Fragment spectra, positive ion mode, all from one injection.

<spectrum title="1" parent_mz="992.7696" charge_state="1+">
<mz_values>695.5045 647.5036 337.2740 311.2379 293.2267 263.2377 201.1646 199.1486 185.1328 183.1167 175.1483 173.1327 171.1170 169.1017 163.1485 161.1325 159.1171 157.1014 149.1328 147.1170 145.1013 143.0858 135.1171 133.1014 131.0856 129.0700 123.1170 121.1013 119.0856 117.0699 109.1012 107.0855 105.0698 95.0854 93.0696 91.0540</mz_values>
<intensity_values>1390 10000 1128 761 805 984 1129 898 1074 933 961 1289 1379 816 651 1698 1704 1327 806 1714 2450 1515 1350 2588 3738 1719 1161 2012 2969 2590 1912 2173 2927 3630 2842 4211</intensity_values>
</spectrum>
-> [M+NH4]+ of TG 62:14, C65H98O6 (rule-based lipid annotation). Sum composition; the individual chains are not resolved. It comes off at 1562 s.
Peak formulas, by exact mass: 91.0540 C7H7+ | 93.0696 C7H9+ | 95.0854 C7H11+ | 105.0698 C8H9+ | 107.0855 C8H11+ | 109.1012 C8H13+ | 117.0699 C9H9+ | 119.0856 C9H11+ | 121.1013 C9H13+ | 123.1170 C9H15+ | 129.0700 C10H9+ | 131.0856 C10H11+ | 133.1014 C10H13+ | 135.1171 C10H15+ | 143.0858 C11H11+ | 145.1013 C11H13+ | 147.1170 C11H15+ | 149.1328 C11H17+ | 157.1014 C12H13+ | 159.1171 C12H15+ | 161.1325 C12H17+ | 163.1485 C12H19+ | 169.1017 C13H13+ | 171.1170 C13H15+ | 173.1327 C13H17+ | 175.1483 C13H19+ | 183.1167 C14H15+ | 185.1328 C14H17+ | 199.1486 C15H19+ | 201.1646 C15H21+ | 263.2377 C18H31O+ | 293.2267 C22H29+ | 311.2379 C22H31O+ | 337.2740 C21H37O3+ | 647.5036 C43H67O4+ | 695.5045 C47H67O4+

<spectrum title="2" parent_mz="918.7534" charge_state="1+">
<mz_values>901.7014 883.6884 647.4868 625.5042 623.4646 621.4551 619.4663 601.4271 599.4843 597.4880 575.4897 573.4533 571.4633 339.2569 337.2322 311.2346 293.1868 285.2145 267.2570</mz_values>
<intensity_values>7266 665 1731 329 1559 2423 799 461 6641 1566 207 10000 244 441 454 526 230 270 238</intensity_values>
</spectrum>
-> Ion C59H100NO6+, likely [M+NH4]+ of C59H96O6; structure open. Class: Glycerolipids. Confidence 1.00. It comes off at 1582 s.
Peak formulas, by exact mass: 573.4533 C36H61O5+ | 597.4880 C39H65O4+ | 599.4843 C42H63O2+

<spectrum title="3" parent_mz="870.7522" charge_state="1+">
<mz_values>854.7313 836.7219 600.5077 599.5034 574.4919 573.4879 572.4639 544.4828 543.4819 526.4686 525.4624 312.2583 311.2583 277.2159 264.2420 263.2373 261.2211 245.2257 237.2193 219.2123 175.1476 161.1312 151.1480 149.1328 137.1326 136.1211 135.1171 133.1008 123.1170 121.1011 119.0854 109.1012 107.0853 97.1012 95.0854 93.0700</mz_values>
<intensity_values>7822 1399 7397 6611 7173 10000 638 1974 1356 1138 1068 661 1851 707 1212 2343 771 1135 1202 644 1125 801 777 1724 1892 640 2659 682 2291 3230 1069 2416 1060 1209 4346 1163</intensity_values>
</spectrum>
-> [M+NH4]+ of TG 52:5, C55H96O6 (rule-based lipid annotation). It comes off at 1602 s.
Peak formulas, by exact mass: 93.0700 C7H9+ | 95.0854 C7H11+ | 97.1012 C7H13+ | 107.0853 C8H11+ | 109.1012 C8H13+ | 119.0854 C9H11+ | 121.1011 C9H13+ | 123.1170 C9H15+ | 133.1008 C10H13+ | 135.1171 C10H15+ | 137.1326 C10H17+ | 149.1328 C11H17+ | 151.1480 C11H19+ | 175.1476 C13H19+ | 245.2257 C18H29+ | 261.2211 C18H29O+ | 263.2373 C18H31O+ | 277.2159 C18H29O2+ | 311.2583 C19H35O3+ | 573.4879 C37H65O4+ | 599.5034 C39H67O4+

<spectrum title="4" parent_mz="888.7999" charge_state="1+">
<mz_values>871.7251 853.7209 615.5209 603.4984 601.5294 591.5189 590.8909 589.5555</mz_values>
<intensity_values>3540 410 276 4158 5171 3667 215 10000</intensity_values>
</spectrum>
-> The ion is C56H106NO6+. Class: Glycerolipids. Confidence 0.97. It comes off at 1671 s.
Peak formulas, by exact mass: 589.5555 C39H73O3+ | 603.4984 C38H67O5+

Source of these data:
Species: Homo sapiens
MS platform: LTQ Velos ETD
Clinical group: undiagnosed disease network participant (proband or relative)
Method: LC-MS/MS lipidomics, positive mode
Material: blood plasma
Data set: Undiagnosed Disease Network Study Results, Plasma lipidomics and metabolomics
